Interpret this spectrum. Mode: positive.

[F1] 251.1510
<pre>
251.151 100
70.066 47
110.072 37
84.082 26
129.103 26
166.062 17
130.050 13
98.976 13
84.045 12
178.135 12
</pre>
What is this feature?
Assigned ions: 166.062 C7H8N3O2+, 129.103 C6H13N2O+, 110.072 C5H8N3+, 84.082 C5H10N+, 84.045 C4H6NO+, 70.066 C4H8N+. Composition C12H19N4O2+; not identified further. It comes off at 4.5 min.

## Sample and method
Organism: Pseudomonas frederiksbergensis
MS platform: Q Exactive
Preparation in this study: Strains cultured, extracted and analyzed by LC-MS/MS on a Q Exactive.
Sample: strain: OS210
Project: Tiny Earth JGI strains Batch 1
